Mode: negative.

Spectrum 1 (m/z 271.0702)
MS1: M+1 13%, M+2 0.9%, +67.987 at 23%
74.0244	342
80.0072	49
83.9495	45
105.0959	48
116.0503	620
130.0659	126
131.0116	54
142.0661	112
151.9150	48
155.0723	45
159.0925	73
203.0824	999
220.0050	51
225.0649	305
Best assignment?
Ion formula C12H12N2NaO4-; adduct and structure open. Another ion of the same compound would help confirm this. Confidence 0.95. Retention time: 328 s. Energy setting: 35.
Fragment ions: 74.0244 C2H4NO2-; 116.0503 C8H6N-; 130.0659 C9H8N-; 131.0116 C6H4NaO2-; 142.0661 C10H8N-; 159.0925 C10H11N2-; 203.0824 C11H11N2O2- (loss of CHNaO2); 225.0649 C11H10N2NaO2- (loss of CH2O2)

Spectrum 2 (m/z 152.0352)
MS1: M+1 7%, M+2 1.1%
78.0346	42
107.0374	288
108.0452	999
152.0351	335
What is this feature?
C7H6NO3-; most likely C7H7NO3 as [M-H]-. No structure assigned. Class: Benzene and substituted derivatives. Confidence 0.99. Retention time: 328 s. Energy setting: 35.
Candidates for C7H7NO3 [M-H]-, with the chance of each: 5-Aminosalicylic acid, Nc1ccc(O)c(C(=O)O)c1, p=23%; 2-Amino-5-hydroxybenzoic acid, Nc1ccc(O)cc1C(=O)O, p=14%; other, p=63%
Fragment ions: 78.0346 C5H4N- (loss of C2H2O3); 107.0374 C6H5NO-•; 108.0452 C6H6NO- (loss of CO2); 152.0351 precursor

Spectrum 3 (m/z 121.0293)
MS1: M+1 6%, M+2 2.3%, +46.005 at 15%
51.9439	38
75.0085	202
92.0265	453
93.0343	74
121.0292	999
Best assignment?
Ion formula C7H5O2-; adduct and structure open. May be an in-source fragment. Confidence 1.00. Retention time: 329 s. Energy setting: 35.
Fragment ions: 92.0265 C6H4O-•; 93.0343 C6H5O- (loss of CO); 121.0292 precursor

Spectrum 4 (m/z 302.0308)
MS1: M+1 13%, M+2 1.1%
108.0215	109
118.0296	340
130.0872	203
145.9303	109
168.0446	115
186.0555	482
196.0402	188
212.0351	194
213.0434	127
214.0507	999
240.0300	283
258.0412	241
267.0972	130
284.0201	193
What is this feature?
C14H8NO7-; most likely C14H9NO7 as [M-H]-. No structure assigned. Confidence 0.96. Retention time: 331 s. Energy setting: 35.
Fragment ions: 108.0215 C6H4O2-•; 118.0296 C7H4NO-; 168.0446 C11H6NO-; 186.0555 C11H8NO2-; 213.0434 C12H7NO3-•; 214.0507 C12H8NO3- (loss of C2O4); 258.0412 C13H8NO5- (loss of CO2)

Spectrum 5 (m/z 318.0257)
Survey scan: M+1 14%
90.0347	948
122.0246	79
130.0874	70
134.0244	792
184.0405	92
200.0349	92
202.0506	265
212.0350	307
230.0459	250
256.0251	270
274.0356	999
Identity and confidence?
C14H8NO8-; most likely C14H9NO8 as [M-H]-. No structure assigned. Confidence 0.98. Retention time: 331 s. Energy setting: 35.
Fragment ions: 90.0347 C6H4N-; 122.0246 C6H4NO2-; 134.0244 C7H4NO2-; 184.0405 C11H6NO2-; 200.0349 C11H6NO3-; 202.0506 C11H8NO3-; 230.0459 C12H8NO4- (loss of C2O4); 274.0356 C13H8NO6- (loss of CO2)

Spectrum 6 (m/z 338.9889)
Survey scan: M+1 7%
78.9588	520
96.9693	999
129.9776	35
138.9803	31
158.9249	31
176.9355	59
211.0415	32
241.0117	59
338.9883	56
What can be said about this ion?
C6H13O12P2-; most likely C6H14O12P2 as [M-H]-. No structure assigned. Confidence 0.99. Retention time: 331 s. Energy setting: 35.
Candidates for C6H14O12P2 [M-H]-, with the chance of each: Fosfructose, O=P(O)(O)OCC1OC(O)(COP(=O)(O)O)C(O)C1O, p=30%; 1,6-di-O-phosphono-fructose, O=C(COP(=O)(O)O)C(O)C(O)C(O)COP(=O)(O)O, p=14%; Fructose 2,6-bisphosphate, O=P(O)(O)OCC1OC(CO)(OP(=O)(O)O)C(O)C1O, p=13%; other, p=43%
Fragment ions: 78.9588 O3P-; 96.9693 H2O4P-; 241.0117 C6H10O8P- (loss of H3PO4); 338.9883 precursor

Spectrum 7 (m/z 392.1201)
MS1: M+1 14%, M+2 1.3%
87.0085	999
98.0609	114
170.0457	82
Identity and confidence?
C15H22NO11-; most likely C15H23NO11 as [M-H]-. No structure assigned. Confidence 0.92. Retention time: 332 s. Energy setting: 35.
Candidates for C15H23NO11 [M-H]-, with the chance of each: CC(=O)NC1C(O)CC(O)(C(=O)O)OC1C(O)C(COC(C)=O)OC(C)=O, p=18%; CC(=O)NC1C(O)CC(O)(C(=O)O)OC1C(OC(C)=O)C(O)COC(C)=O, p=12%; CC(=O)NC(C(O)CC(=O)C(=O)O)C(O)C(OC(C)=O)C(O)COC(C)=O, p=3%; other, p=67%
Fragment ions: 87.0085 C3H3O3-; 98.0609 C5H8NO-; 170.0457 C7H8NO4-

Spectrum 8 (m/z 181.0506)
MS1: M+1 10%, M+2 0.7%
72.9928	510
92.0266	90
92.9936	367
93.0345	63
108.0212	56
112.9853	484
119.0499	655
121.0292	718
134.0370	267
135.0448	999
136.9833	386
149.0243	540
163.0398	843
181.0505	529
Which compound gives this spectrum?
Ion formula C9H9O4-; adduct and structure open. Class: Phenylpropanoic acids. Confidence 1.00. Retention time: 334 s. Energy setting: 35.
Fragment ions: 72.9928 C2HO3-; 93.0345 C6H5O- (loss of C3H4O3); 119.0499 C8H7O- (loss of CH2O3); 121.0292 C7H5O2- (loss of C2H4O2); 134.0370 C8H6O2-•; 135.0448 C8H7O2- (loss of CH2O2); 149.0243 C8H5O3- (loss of CH4O); 163.0398 C9H7O3- (loss of H2O); 181.0505 precursor

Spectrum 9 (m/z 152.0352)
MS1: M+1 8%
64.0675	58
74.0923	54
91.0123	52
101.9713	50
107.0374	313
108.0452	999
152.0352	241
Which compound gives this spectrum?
C7H6NO3-; most likely C7H7NO3 as [M-H]-. No structure assigned. Confidence 0.99. Retention time: 334 s. Energy setting: 35.
Candidates for C7H7NO3 [M-H]-, with the chance of each: 5-Aminosalicylic acid, Nc1ccc(O)c(C(=O)O)c1, p=30%; 3-amino-4-hydroxybenzoic acid, Nc1cc(C(=O)O)ccc1O, p=4%; other, p=66%
Fragment ions: 107.0374 C6H5NO-•; 108.0452 C6H6NO- (loss of CO2); 152.0352 precursor

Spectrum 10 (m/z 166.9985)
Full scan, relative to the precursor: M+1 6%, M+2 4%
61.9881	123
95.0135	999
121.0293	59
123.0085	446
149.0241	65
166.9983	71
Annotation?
Ion formula C7H3O5-; adduct and structure open. Confidence 1.00. Retention time: 334 s. Energy setting: 35.
Fragment ions: 95.0135 C5H3O2- (loss of C2O3); 166.9983 precursor

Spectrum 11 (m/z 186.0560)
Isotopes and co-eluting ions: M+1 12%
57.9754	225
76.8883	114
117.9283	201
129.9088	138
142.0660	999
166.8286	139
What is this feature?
C11H8NO2-; most likely C11H9NO2 as [M-H]-. No structure assigned. Confidence 0.95. Retention time: 334 s. Energy setting: 35.
Candidates for C11H9NO2 [M-H]-, with the chance of each: 3-amino-2-naphthoic acid, Nc1cc2ccccc2cc1C(=O)O, p=10%; Indoleacrylic acid, O=C(O)C=Cc1c[nH]c2ccccc12, p=5%; other, p=85%
Fragment ions: 142.0660 C10H8N- (loss of CO2)

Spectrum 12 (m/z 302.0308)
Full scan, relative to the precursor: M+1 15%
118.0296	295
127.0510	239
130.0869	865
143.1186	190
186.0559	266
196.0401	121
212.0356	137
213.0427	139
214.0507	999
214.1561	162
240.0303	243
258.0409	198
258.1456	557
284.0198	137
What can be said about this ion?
Ion formula C14H8NO7-; adduct and structure open. Confidence 0.91. Retention time: 336 s. Energy setting: 35.
Fragment ions: 118.0296 C7H4NO-; 186.0559 C11H8NO2-; 213.0427 C12H7NO3-•; 214.0507 C12H8NO3- (loss of C2O4); 258.0409 C13H8NO5- (loss of CO2)

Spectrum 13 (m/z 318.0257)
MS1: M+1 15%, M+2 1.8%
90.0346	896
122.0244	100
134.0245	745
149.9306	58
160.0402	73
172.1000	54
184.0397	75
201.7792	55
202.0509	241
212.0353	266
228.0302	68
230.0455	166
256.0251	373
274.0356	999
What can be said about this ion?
C14H8NO8-; most likely C14H9NO8 as [M-H]-. No structure assigned. Confidence 0.98. Retention time: 336 s. Energy setting: 35.
Fragment ions: 90.0346 C6H4N-; 122.0244 C6H4NO2-; 134.0245 C7H4NO2-; 184.0397 C11H6NO2-; 202.0509 C11H8NO3-; 230.0455 C12H8NO4- (loss of C2O4); 274.0356 C13H8NO6- (loss of CO2)

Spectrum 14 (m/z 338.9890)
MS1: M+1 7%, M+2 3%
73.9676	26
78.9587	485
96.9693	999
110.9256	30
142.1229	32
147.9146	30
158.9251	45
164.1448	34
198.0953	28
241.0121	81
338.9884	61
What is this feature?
C6H13O12P2-; most likely C6H14O12P2 as [M-H]-. No structure assigned. Class: Organooxygen compounds. Confidence 0.98. Retention time: 336 s. Energy setting: 35.
Candidates for C6H14O12P2 [M-H]-, with the chance of each: Fosfructose, O=P(O)(O)OCC1OC(O)(COP(=O)(O)O)C(O)C1O, p=30%; 1,6-di-O-phosphono-fructose, O=C(COP(=O)(O)O)C(O)C(O)C(O)COP(=O)(O)O, p=14%; Fructose 2,6-bisphosphate, O=P(O)(O)OCC1OC(CO)(OP(=O)(O)O)C(O)C1O, p=13%; other, p=43%
Fragment ions: 78.9587 O3P-; 96.9693 H2O4P-; 241.0121 C6H10O8P- (loss of H3PO4); 338.9884 precursor

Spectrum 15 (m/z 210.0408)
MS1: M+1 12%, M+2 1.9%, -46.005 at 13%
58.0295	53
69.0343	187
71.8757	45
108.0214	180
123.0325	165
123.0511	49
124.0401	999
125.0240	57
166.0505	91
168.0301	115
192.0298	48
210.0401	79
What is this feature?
Ion formula C9H8NO5-; adduct and structure open. Class: Benzene and substituted derivatives. Confidence 1.00. Retention time: 336 s. Energy setting: 35.
Fragment ions: 58.0295 C2H4NO-; 69.0343 C4H5O-; 108.0214 C6H4O2-•; 123.0325 C6H5NO2-•; 124.0401 C6H6NO2- (loss of C3H2O3); 125.0240 C6H5O3- (loss of C3H3NO2); 166.0505 C8H8NO3- (loss of CO2); 168.0301 C7H6NO4- (loss of C2H2O); 192.0298 C9H6NO4- (loss of H2O); 210.0401 precursor

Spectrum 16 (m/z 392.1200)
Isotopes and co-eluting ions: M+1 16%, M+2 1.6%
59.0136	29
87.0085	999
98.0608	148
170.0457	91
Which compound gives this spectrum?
C15H22NO11-; most likely C15H23NO11 as [M-H]-. No structure assigned. Confidence 0.92. Retention time: 337 s. Energy setting: 35.
Candidates for C15H23NO11 [M-H]-, with the chance of each: CC(=O)NC1C(O)CC(O)(C(=O)O)OC1C(O)C(COC(C)=O)OC(C)=O, p=18%; CC(=O)NC1C(O)CC(O)(C(=O)O)OC1C(OC(C)=O)C(O)COC(C)=O, p=12%; CC(=O)NC(C(O)CC(=O)C(=O)O)C(O)C(OC(C)=O)C(O)COC(C)=O, p=3%; other, p=67%
Fragment ions: 87.0085 C3H3O3-; 98.0608 C5H8NO-; 170.0457 C7H8NO4-

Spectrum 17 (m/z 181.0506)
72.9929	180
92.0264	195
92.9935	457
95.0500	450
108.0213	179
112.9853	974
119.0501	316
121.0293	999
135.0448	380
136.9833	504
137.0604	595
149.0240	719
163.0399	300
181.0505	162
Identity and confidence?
Ion formula C9H9O4-; adduct and structure open. Confidence 1.00. Retention time: 339 s. Energy setting: 35.
Fragment ions: 72.9929 C2HO3-; 92.0264 C6H4O-•; 95.0500 C6H7O- (loss of C3H2O3); 108.0213 C6H4O2-•; 119.0501 C8H7O- (loss of CH2O3); 121.0293 C7H5O2- (loss of C2H4O2); 135.0448 C8H7O2- (loss of CH2O2); 137.0604 C8H9O2- (loss of CO2); 149.0240 C8H5O3- (loss of CH4O); 163.0399 C9H7O3- (loss of H2O); 181.0505 precursor

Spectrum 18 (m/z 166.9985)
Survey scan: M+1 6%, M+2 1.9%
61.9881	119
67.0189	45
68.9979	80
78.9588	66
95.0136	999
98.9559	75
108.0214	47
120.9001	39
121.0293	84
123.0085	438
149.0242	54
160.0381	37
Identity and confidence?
Ion formula C7H3O5-; adduct and structure open. Confidence 1.00. Retention time: 339 s. Energy setting: 35.
Fragment ions: 67.0189 C4H3O- (loss of C3O4); 68.9979 C3HO2- (loss of C4H2O3); 95.0136 C5H3O2- (loss of C2O3)

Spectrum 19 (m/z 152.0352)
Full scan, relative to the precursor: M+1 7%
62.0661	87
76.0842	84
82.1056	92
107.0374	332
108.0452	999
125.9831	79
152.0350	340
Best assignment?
C7H6NO3-; most likely C7H7NO3 as [M-H]-. No structure assigned. Confidence 0.99. Retention time: 339 s. Energy setting: 35.
Candidates for C7H7NO3 [M-H]-, with the chance of each: 5-Aminosalicylic acid, Nc1ccc(O)c(C(=O)O)c1, p=30%; 3-amino-4-hydroxybenzoic acid, Nc1cc(C(=O)O)ccc1O, p=6%; 3-aminosalicylic acid, Nc1cccc(C(=O)O)c1O, p=3%; other, p=61%
Fragment ions: 107.0374 C6H5NO-•; 108.0452 C6H6NO- (loss of CO2); 152.0350 precursor

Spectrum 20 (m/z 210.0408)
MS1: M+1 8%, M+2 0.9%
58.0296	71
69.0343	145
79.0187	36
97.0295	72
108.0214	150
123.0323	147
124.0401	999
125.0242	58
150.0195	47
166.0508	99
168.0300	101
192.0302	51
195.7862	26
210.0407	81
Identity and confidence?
C9H8NO5-; most likely C9H9NO5 as [M-H]-. No structure assigned. Class: Benzene and substituted derivatives. Confidence 0.99. Retention time: 341 s. Energy setting: 35.
Candidates for C9H9NO5 [M-H]-, with the chance of each: CC(=O)Nc1cc(O)c(C(=O)O)cc1O (in silico), p=8%; 2-acetamido-3,6-dihydroxybenzoic acid, CC(=O)Nc1c(O)ccc(O)c1C(=O)O, p=6%; 3-acetamido-2,6-dihydroxybenzoic acid, CC(=O)Nc1ccc(O)c(C(=O)O)c1O, p=3%; CC(=O)Nc1cc(C(=O)O)c(O)cc1O (in silico), p=3%; other, p=80%
Fragment ions: 58.0296 C2H4NO-; 69.0343 C4H5O-; 97.0295 C5H5O2-; 108.0214 C6H4O2-•; 123.0323 C6H5NO2-•; 124.0401 C6H6NO2- (loss of C3H2O3); 125.0242 C6H5O3- (loss of C3H3NO2); 150.0195 C7H4NO3- (loss of C2H4O2); 166.0508 C8H8NO3- (loss of CO2); 168.0300 C7H6NO4- (loss of C2H2O); 192.0302 C9H6NO4- (loss of H2O); 210.0407 precursor

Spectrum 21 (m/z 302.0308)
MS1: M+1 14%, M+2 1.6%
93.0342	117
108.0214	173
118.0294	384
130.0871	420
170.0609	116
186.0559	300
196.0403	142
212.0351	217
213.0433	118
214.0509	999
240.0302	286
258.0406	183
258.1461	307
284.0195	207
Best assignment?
C14H8NO7-; most likely C14H9NO7 as [M-H]-. No structure assigned. Confidence 0.96. Retention time: 341 s. Energy setting: 35.
Fragment ions: 108.0214 C6H4O2-•; 118.0294 C7H4NO-; 170.0609 C11H8NO-; 186.0559 C11H8NO2-; 213.0433 C12H7NO3-•; 214.0509 C12H8NO3- (loss of C2O4); 258.0406 C13H8NO5- (loss of CO2)

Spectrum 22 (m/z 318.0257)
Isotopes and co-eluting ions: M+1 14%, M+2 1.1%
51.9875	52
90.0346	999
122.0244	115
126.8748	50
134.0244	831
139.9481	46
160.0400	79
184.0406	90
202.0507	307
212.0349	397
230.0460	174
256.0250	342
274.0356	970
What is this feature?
C14H8NO8-; most likely C14H9NO8 as [M-H]-. No structure assigned. Confidence 0.98. Retention time: 341 s. Energy setting: 35.
Fragment ions: 90.0346 C6H4N-; 122.0244 C6H4NO2-; 134.0244 C7H4NO2-; 184.0406 C11H6NO2-; 202.0507 C11H8NO3-; 230.0460 C12H8NO4- (loss of C2O4); 274.0356 C13H8NO6- (loss of CO2)

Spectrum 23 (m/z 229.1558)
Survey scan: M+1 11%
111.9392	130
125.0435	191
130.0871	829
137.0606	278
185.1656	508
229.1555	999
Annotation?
C11H21N2O3-; most likely C11H22N2O3 as [M-H]-. No structure assigned. Confidence 0.90. Retention time: 343 s. Energy setting: 35.
Candidates for C11H22N2O3 [M-H]-, with the chance of each: 2-(5-aminopentanoylamino)-4-methylpentanoic acid, CC(C)CC(NC(=O)CCCCN)C(=O)O, p=27%; Valylleucine, CC(C)CC(NC(=O)C(N)C(C)C)C(=O)O, p=13%; other, p=60%
Fragment ions: 130.0871 C6H12NO2- (loss of C5H9NO); 137.0606 C8H9O2- (loss of C3H12N2O); 185.1656 C10H21N2O- (loss of CO2); 229.1555 precursor

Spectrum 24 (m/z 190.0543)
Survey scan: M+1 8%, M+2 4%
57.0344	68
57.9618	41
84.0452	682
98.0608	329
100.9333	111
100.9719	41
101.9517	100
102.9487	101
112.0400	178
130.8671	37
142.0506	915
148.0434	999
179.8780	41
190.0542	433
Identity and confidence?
Neutral formula C7H13NO3S ([M-H]-); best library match N-acetyl-dl-methionine, SMILES CSCCC(N=C(C)O)C(=O)O. Stereochemistry is not determined. Retention time: 344 s. Energy setting: 35.
Fragment ions: 57.0344 C3H5O-; 84.0452 C4H6NO-; 98.0608 C5H8NO- (loss of C2H4O2S); 112.0400 C5H6NO2- (loss of C2H6OS); 142.0506 C6H8NO3- (loss of CH4S); 148.0434 C5H10NO2S- (loss of C2H2O); 190.0542 precursor

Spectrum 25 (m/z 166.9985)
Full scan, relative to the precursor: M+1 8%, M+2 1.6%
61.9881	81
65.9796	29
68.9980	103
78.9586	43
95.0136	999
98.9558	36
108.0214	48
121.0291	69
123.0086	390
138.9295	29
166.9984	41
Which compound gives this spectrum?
C7H3O5-; most likely C7H4O5 as [M-H]-. No structure assigned. Confidence 0.98. Retention time: 344 s. Energy setting: 35.
Candidates for C7H4O5 [M-H]-, with the chance of each: 6-hydroxy-3,4-dioxocyclohexa-1,5-diene-1-carboxylic acid, O=C(O)C1=CC(=O)C(=O)C=C1O, p=37%; 6-formyl-4-oxopyran-2-carboxylic acid, O=Cc1cc(=O)cc(C(=O)O)o1, p=10%; 2-oxo-3-(5-oxofuran-2-ylidene)propanoic acid, O=C1C=CC(=CC(=O)C(=O)O)O1, p=7%; 3-(2,5-dioxofuran-3-yl)prop-2-enoic acid, O=C(O)C=CC1=CC(=O)OC1=O, p=4%; other, p=42%
Fragment ions: 68.9980 C3HO2- (loss of C4H2O3); 95.0136 C5H3O2- (loss of C2O3); 166.9984 precursor

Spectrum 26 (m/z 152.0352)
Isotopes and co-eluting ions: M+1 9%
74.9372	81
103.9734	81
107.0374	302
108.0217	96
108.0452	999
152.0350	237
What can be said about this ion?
C7H6NO3-; most likely C7H7NO3 as [M-H]-. No structure assigned. Confidence 0.99. Retention time: 345 s. Energy setting: 35.
Candidates for C7H7NO3 [M-H]-, with the chance of each: 5-Aminosalicylic acid, Nc1ccc(O)c(C(=O)O)c1, p=23%; 2-Amino-5-hydroxybenzoic acid, Nc1ccc(O)cc1C(=O)O, p=14%; other, p=63%
Fragment ions: 107.0374 C6H5NO-•; 108.0452 C6H6NO- (loss of CO2); 152.0350 precursor

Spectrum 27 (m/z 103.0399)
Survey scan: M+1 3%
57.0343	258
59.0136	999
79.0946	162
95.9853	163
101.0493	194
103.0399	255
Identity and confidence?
Ion formula C4H7O3-; adduct and structure open. Confidence 0.93. Retention time: 345 s. Energy setting: 35.
Fragment ions: 57.0343 C3H5O- (loss of CH2O2); 59.0136 C2H3O2- (loss of C2H4O); 103.0399 precursor

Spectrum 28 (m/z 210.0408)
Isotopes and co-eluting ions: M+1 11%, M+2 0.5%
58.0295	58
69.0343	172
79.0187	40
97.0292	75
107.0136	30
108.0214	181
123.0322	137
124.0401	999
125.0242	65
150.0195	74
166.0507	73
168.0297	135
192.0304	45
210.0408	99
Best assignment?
C9H8NO5-; most likely C9H9NO5 as [M-H]-. No structure assigned. Confidence 0.98. Retention time: 346 s. Energy setting: 35.
Candidates for C9H9NO5 [M-H]-, with the chance of each: CC(=O)Nc1cc(O)c(C(=O)O)cc1O (in silico), p=8%; 2-acetamido-3,6-dihydroxybenzoic acid, CC(=O)Nc1c(O)ccc(O)c1C(=O)O, p=6%; 3-acetamido-2,6-dihydroxybenzoic acid, CC(=O)Nc1ccc(O)c(C(=O)O)c1O, p=3%; CC(=O)Nc1cc(C(=O)O)c(O)cc1O (in silico), p=3%; other, p=80%
Fragment ions: 58.0295 C2H4NO-; 69.0343 C4H5O-; 97.0292 C5H5O2-; 108.0214 C6H4O2-•; 123.0322 C6H5NO2-•; 124.0401 C6H6NO2- (loss of C3H2O3); 125.0242 C6H5O3- (loss of C3H3NO2); 150.0195 C7H4NO3- (loss of C2H4O2); 166.0507 C8H8NO3- (loss of CO2); 168.0297 C7H6NO4- (loss of C2H2O); 192.0304 C9H6NO4- (loss of H2O); 210.0408 precursor

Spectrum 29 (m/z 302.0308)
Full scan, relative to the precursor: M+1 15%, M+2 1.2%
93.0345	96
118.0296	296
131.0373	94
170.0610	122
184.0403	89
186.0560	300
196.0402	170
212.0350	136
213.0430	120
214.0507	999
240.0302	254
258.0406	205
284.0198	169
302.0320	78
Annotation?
C14H8NO7-; most likely C14H9NO7 as [M-H]-. No structure assigned. Confidence 0.98. Retention time: 346 s. Energy setting: 35.
Fragment ions: 118.0296 C7H4NO-; 170.0610 C11H8NO-; 184.0403 C11H6NO2-; 186.0560 C11H8NO2-; 213.0430 C12H7NO3-•; 214.0507 C12H8NO3- (loss of C2O4); 258.0406 C13H8NO5- (loss of CO2); 302.0320 precursor

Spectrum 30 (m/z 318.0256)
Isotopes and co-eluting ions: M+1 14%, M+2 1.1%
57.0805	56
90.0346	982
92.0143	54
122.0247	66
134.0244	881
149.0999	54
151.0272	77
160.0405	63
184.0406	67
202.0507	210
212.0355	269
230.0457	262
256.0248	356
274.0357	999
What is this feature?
C14H8NO8-; most likely C14H9NO8 as [M-H]-. No structure assigned. Confidence 0.98. Retention time: 346 s. Energy setting: 35.
Fragment ions: 90.0346 C6H4N-; 122.0247 C6H4NO2-; 134.0244 C7H4NO2-; 184.0406 C11H6NO2-; 202.0507 C11H8NO3-; 230.0457 C12H8NO4- (loss of C2O4); 274.0357 C13H8NO6- (loss of CO2)

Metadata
Organism or sample type: Homo sapiens
Acquired on: Thermo Fusion Tribrid Orbitrap
Sample metadata: treatment: after FMT-AID; material: colon biopsy; clinical group: ulcerative colitis; factor: Post-FMT; chromatography: Reversed phase; ACQUITY UPLC CSH C18 (100 x 1 mm, 1.7 um); sample source: Biopsy
Study: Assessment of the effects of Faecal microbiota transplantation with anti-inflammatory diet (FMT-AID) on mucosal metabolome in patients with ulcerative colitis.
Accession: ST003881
